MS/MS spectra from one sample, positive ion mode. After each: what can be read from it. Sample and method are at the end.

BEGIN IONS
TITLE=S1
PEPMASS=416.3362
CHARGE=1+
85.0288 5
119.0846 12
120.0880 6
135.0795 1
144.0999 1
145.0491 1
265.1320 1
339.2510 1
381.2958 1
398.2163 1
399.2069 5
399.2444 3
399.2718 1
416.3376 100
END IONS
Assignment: [M+H]+ of CAR 16:0;O, C23H45NO5 (rule-based lipid annotation). Observed at 1.1 min.
Annotated peaks: 416.3376 = C23H46NO5+ precursor | 339.2510 = C20H35O4+ (loss of C3H11NO) | 145.0491 = C6H9O4+ | 135.0795 = C9H11O+ | 119.0846 = C9H11+ | 85.0288 = C4H5O2+

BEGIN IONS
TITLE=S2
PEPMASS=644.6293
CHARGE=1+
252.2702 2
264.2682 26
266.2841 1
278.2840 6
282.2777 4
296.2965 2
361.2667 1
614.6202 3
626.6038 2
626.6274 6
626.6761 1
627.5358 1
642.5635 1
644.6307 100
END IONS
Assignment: The ion is best explained as C43H82NO2+. Observed at 8.2 min.
Annotated peaks: 644.6307 = C43H82NO2+ precursor | 614.6202 = C42H80NO+ (loss of CH2O) | 282.2777 = C18H36NO+ | 278.2840 = C19H36N+ | 264.2682 = C18H34N+

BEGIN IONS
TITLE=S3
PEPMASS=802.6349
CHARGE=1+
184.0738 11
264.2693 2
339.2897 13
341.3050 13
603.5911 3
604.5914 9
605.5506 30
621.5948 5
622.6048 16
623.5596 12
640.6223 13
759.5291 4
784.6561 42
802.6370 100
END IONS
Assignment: Formula only (level 4): ion C45H88NO10+; adduct uncertain. Observed at 7.7 min.
Annotated peaks: 802.6370 = C45H88NO10+ precursor | 640.6223 = C40H82NO4+ (loss of C5H6O6) | 623.5596 = C39H75O5+ (loss of C6H13NO5) | 622.6048 = C44H78O+• | 621.5948 = C44H77O+ (loss of CH11NO9) | 605.5506 = C39H73O4+ (loss of C6H15NO6) | 604.5914 = C44H76+• | 341.3050 = C21H41O3+ | 339.2897 = C21H39O3+ | 264.2693 = C18H34N+ | 184.0738 = C9H12O4+•

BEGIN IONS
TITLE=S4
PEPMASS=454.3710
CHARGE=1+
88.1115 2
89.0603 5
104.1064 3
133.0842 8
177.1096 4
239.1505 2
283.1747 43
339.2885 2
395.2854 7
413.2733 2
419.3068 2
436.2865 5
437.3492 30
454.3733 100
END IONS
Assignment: Ion C23H52NO7+, likely [M+NH4]+ of C23H48O7; structure open. Estimated probability 0.96. Observed at 1.3 min.
Possible structures for C23H48O7 [M+NH4]+ (probability): CCCCCCCCCCCOCCOCCOCCOCCOCCOCCO 0.39 | CCCCCCCCCC(C)OCCOCCOCCOCCOCCOCCO (in silico) 0.03 | not listed 0.58
Annotated peaks: 454.3733 = C23H52NO7+ precursor | 437.3492 = C23H49O7+ (loss of NH3) | 339.2885 = C21H39O3+ (loss of C2H13NO4) | 283.1747 = C12H27O7+ (loss of C11H25N) | 89.0603 = C4H9O2+

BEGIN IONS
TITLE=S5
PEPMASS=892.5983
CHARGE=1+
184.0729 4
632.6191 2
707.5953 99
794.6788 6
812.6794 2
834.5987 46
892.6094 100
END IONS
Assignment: Ion C50H87NO10P+, likely [M+H]+ of C50H86NO10P; structure open. Estimated probability 0.94. Observed at 6.6 min.
Annotated peaks: 892.6094 = C50H87NO10P+ precursor | 834.5987 = C48H85NO8P+ (loss of C2H2O2) | 184.0729 = C5H15NO4P+

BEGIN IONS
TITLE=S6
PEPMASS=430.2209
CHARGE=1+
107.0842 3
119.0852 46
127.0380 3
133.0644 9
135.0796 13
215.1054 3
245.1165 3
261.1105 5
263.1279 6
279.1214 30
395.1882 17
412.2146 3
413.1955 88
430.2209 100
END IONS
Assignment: Ion C24H32NO6+, likely [M+NH4]+ of C24H28O6; structure open. Estimated probability 0.98. Observed at 0.7 min.
Annotated peaks: 430.2209 = C24H32NO6+ precursor | 413.1955 = C24H29O6+ (loss of NH3) | 279.1214 = C15H19O5+ (loss of C9H13NO) | 263.1279 = C15H19O4+ (loss of C9H13NO2) | 261.1105 = C15H17O4+ (loss of C9H15NO2) | 135.0796 = C9H11O+ | 133.0644 = C9H9O+ | 119.0852 = C9H11+

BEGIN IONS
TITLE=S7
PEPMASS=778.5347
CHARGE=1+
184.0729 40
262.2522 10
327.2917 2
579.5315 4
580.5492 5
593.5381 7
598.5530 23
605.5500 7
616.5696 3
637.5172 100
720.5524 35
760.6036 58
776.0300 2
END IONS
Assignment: Composition C44H77NO8P+; not identified further. Estimated probability 0.97. Observed at 6.5 min.
Annotated peaks: 637.5172 = C42H69O4+ (loss of C2H8NO4P) | 605.5500 = C39H73O4+ (loss of C5H4NO4P) | 598.5530 = C40H72NO2+ (loss of C4H5O6P) | 262.2522 = C18H32N+ | 184.0729 = C5H15NO4P+

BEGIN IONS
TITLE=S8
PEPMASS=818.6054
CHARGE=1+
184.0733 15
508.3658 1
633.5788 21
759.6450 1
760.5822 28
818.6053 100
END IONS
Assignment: [M+H]+ of PC O-40:7, C48H84NO7P (rule-based lipid annotation). Sum composition; the individual chains are not resolved. Observed at 7.2 min.
Annotated peaks: 818.6053 = C48H85NO7P+ precursor | 633.5788 = C41H77O4+ (loss of C7H8NO3P) | 184.0733 = C5H15NO4P+

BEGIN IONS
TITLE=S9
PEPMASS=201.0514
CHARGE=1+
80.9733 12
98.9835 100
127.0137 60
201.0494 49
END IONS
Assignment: Ion C5H14O6P+, likely [M+H]+ of C5H13O6P; structure open. Estimated probability 0.99. Observed at 0.3 min.
Possible structures for C5H13O6P [M+H]+ (probability): 2,3-dihydroxypropyl ethyl hydrogen phosphate, CCOP(=O)(O)OCC(O)CO 0.39 | 1,3-dihydroxypropan-2-yl ethyl hydrogen phosphate, CCOP(=O)(O)OC(CO)CO 0.19 | not listed 0.42
Annotated peaks: 98.9835 = H4O4P+ (loss of C5H10O2) | 80.9733 = H2O3P+ (loss of C5H12O3)

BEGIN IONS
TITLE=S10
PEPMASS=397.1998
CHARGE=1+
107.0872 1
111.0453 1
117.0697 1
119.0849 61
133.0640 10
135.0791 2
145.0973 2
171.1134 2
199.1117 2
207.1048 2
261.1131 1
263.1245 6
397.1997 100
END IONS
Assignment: Composition C24H29O5+; not identified further. Estimated probability 0.96. Observed at 0.8 min.
Possible structures for C24H30O6 [M+H-H2O]+ (probability): Dimethyldibenzylidene sorbitol, Cc1ccc(C2OC3COC(c4ccc(C)c(C)c4)OC3C(C(O)CO)O2)cc1C 0.21 | Cc1ccc(C)c(C2OC3COC(c4cc(C)ccc4C)OC3C(C(O)CO)O2)c1 0.07 | not listed 0.72
Annotated peaks: 397.1997 = C24H29O5+ precursor | 133.0640 = C9H9O+ | 119.0849 = C9H11+

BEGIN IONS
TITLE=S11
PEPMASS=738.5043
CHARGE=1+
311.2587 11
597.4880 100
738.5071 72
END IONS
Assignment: Composition C41H73NO8P+; not identified further. Estimated probability 0.99. Observed at 5.9 min.
Annotated peaks: 738.5071 = C41H73NO8P+ precursor | 597.4880 = C39H65O4+ (loss of C2H8NO4P) | 311.2587 = C19H35O3+

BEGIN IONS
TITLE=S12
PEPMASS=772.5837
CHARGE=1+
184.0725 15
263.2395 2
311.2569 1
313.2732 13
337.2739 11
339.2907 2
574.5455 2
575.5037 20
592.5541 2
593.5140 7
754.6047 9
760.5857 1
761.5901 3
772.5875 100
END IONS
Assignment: The ion is best explained as C43H83NO8P+. Observed at 6.8 min.
Annotated peaks: 772.5875 = C43H83NO8P+ precursor | 593.5140 = C37H69O5+ (loss of C6H14NO3P) | 575.5037 = C37H67O4+ (loss of C6H16NO4P) | 339.2907 = C21H39O3+ | 337.2739 = C21H37O3+ | 313.2732 = C19H37O3+ | 311.2569 = C19H35O3+ | 184.0725 = C5H15NO4P+

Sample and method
Species: Mus musculus
Study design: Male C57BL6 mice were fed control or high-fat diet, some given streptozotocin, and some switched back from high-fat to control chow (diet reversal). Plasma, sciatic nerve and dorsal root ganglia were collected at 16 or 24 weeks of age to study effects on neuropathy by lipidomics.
Time: 24 weeks of age
Strain: C57BL/6
Treatment: high-fat diet plus streptozotocin, diet reversed to control
Material: sciatic nerve
Project: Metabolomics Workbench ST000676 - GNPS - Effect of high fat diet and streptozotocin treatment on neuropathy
